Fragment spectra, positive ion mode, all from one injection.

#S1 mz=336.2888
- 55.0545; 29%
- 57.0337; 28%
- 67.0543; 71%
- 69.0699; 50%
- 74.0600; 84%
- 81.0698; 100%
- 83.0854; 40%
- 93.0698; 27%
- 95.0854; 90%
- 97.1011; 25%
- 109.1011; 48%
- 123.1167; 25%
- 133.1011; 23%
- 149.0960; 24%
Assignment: Ion formula C21H38NO2+; adduct and structure open. Retention 7.7 min.
Annotated peaks: 55.0545 C4H7+; 57.0337 C3H5O+; 67.0543 C5H7+; 69.0699 C5H9+; 74.0600 C3H8NO+; 81.0698 C6H9+; 83.0854 C6H11+; 93.0698 C7H9+; 95.0854 C7H11+; 97.1011 C7H13+; 109.1011 C8H13+; 123.1167 C9H15+; 133.1011 C10H13+; 149.0960 C10H13O+

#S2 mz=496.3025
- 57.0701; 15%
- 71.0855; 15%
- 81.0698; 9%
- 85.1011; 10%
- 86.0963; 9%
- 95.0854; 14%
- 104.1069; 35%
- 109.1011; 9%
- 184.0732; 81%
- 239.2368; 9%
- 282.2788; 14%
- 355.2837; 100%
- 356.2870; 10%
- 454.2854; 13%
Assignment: Ion formula C23H47NO8P+; adduct and structure open. Likely class: Glycerophospholipids. Retention 6.7 min.
Annotated peaks: 57.0701 C4H9+; 71.0855 C5H11+; 81.0698 C6H9+; 85.1011 C6H13+; 86.0963 C5H12N+; 95.0854 C7H11+; 104.1069 C5H14NO+; 109.1011 C8H13+; 184.0732 C5H15NO4P+; 239.2368 C16H31O+; 282.2788 C18H36NO+; 355.2837 C21H39O4+

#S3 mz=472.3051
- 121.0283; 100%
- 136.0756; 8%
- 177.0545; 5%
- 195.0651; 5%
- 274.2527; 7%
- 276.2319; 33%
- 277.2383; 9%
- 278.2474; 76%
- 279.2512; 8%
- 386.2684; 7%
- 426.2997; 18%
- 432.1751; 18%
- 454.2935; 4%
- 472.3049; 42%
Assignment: Ion formula C28H42NO5+; adduct and structure open. Retention 7.7 min.
Annotated peaks: 121.0283 C7H5O2+; 136.0756 C8H10NO+; 177.0545 C10H9O3+; 195.0651 C10H11O4+; 274.2527 C19H32N+; 276.2319 C18H30NO+; 278.2474 C18H32NO+; 386.2684 C24H36NO3+ (C4H6O2 lost); 426.2997 C27H40NO3+ (CH2O2 lost); 454.2935 C28H40NO4+ (H2O lost); 472.3049 C28H42NO5+ (precursor)

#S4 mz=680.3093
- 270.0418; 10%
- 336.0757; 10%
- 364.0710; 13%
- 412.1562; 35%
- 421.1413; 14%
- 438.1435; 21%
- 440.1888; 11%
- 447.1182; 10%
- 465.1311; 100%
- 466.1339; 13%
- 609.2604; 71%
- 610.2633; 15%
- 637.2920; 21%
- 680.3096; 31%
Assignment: Unassigned. Retention 7.5 min.

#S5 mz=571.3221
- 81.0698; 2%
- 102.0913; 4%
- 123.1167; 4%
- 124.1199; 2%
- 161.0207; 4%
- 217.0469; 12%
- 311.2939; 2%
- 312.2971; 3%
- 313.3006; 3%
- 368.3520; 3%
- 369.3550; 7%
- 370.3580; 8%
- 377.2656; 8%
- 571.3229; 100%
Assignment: C31H48NaO8+; most likely C31H48O8 as [M+Na]+. No structure assigned. Retention 8.2 min.
Annotated peaks: 81.0698 C6H9+; 123.1167 C9H15+; 161.0207 C7H6NaO3+; 217.0469 C10H10NaO4+; 311.2939 C20H39O2+; 370.3580 C27H46+•; 377.2656 C21H38NaO4+; 571.3229 C31H48NaO8+ (precursor)

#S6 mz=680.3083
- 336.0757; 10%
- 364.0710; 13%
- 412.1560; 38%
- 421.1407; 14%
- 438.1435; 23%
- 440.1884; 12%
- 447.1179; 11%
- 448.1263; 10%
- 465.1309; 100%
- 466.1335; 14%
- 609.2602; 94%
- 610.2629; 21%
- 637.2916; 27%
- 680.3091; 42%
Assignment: Unassigned. Retention 8.6 min.

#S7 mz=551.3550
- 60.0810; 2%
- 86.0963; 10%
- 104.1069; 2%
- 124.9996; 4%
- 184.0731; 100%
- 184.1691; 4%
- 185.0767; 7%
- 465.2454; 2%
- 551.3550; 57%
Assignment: Unknown. Retention 7.1 min.

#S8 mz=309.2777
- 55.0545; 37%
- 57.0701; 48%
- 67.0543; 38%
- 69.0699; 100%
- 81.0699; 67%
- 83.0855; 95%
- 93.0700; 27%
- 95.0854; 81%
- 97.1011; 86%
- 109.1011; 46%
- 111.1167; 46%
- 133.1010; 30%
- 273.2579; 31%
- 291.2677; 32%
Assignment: Ion formula C20H37O2+; adduct and structure open. Likely class: Fatty Acyls. Retention 7.4 min.
Annotated peaks: 55.0545 C4H7+; 57.0701 C4H9+; 67.0543 C5H7+; 69.0699 C5H9+; 81.0699 C6H9+; 83.0855 C6H11+; 93.0700 C7H9+; 95.0854 C7H11+; 97.1011 C7H13+; 109.1011 C8H13+; 111.1167 C8H15+; 133.1010 C10H13+; 273.2579 C20H33+ (2 H2O lost); 291.2677 C20H35O+ (H2O lost)

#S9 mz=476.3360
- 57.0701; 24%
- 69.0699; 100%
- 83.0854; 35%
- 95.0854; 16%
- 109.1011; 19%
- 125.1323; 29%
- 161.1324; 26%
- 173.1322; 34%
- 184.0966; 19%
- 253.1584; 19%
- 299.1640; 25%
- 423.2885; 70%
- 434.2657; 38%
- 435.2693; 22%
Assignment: C28H46NO5+; most likely C28H42O5 as [M+NH4]+. No structure assigned. Retention 7.9 min.
Annotated peaks: 57.0701 C4H9+; 69.0699 C5H9+; 83.0854 C6H11+; 95.0854 C7H11+; 109.1011 C8H13+; 125.1323 C9H17+; 161.1324 C12H17+; 173.1322 C13H17+; 184.0966 C9H14NO3+; 253.1584 C18H21O+; 423.2885 C28H39O3+ (2 H2O + NH3 lost)

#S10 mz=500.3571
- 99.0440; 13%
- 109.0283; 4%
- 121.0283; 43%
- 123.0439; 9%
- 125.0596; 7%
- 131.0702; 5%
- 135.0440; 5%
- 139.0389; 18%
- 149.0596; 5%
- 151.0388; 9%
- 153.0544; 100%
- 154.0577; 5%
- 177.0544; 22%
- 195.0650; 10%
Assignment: C27H50NO7+; most likely C27H46O7 as [M+NH4]+. No structure assigned. Retention 8.5 min.
Annotated peaks: 99.0440 C5H7O2+; 109.0283 C6H5O2+; 121.0283 C7H5O2+; 123.0439 C7H7O2+; 125.0596 C7H9O2+; 131.0702 C6H11O3+; 135.0440 C8H7O2+; 139.0389 C7H7O3+; 149.0596 C9H9O2+; 151.0388 C8H7O3+; 153.0544 C8H9O3+; 177.0544 C10H9O3+; 195.0650 C10H11O4+

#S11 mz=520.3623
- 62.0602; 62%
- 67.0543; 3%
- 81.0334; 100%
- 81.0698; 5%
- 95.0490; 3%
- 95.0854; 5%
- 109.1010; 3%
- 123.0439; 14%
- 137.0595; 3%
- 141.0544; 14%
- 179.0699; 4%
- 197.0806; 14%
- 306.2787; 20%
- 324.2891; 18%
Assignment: Level 4: C30H50NO6+. Retention 7.8 min.
Annotated peaks: 62.0602 C2H8NO+; 81.0334 C5H5O+; 81.0698 C6H9+; 95.0854 C7H11+; 123.0439 C7H7O2+; 141.0544 C7H9O3+; 197.0806 C10H13O4+; 306.2787 C20H36NO+; 324.2891 C20H38NO2+

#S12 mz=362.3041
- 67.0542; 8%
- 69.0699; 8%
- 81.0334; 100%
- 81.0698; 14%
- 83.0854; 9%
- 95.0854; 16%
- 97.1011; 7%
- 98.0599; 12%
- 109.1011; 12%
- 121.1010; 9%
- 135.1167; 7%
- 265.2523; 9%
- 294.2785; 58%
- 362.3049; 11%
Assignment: Ion formula C23H40NO2+; adduct and structure open. Retention 8.6 min.
Annotated peaks: 67.0542 C5H7+; 69.0699 C5H9+; 81.0334 C5H5O+; 81.0698 C6H9+; 83.0854 C6H11+; 95.0854 C7H11+; 97.1011 C7H13+; 98.0599 C5H8NO+; 109.1011 C8H13+; 135.1167 C10H15+; 265.2523 C18H33O+ (C5H7NO lost); 294.2785 C19H36NO+ (C4H4O lost); 362.3049 C23H40NO2+ (precursor)

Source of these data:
Organism: Alternaria
Acquired on: Q Exactive
Run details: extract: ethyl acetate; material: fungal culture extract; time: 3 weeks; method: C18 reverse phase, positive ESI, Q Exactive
Dataset: Chemical and Genetic Fungal Diversity
Repository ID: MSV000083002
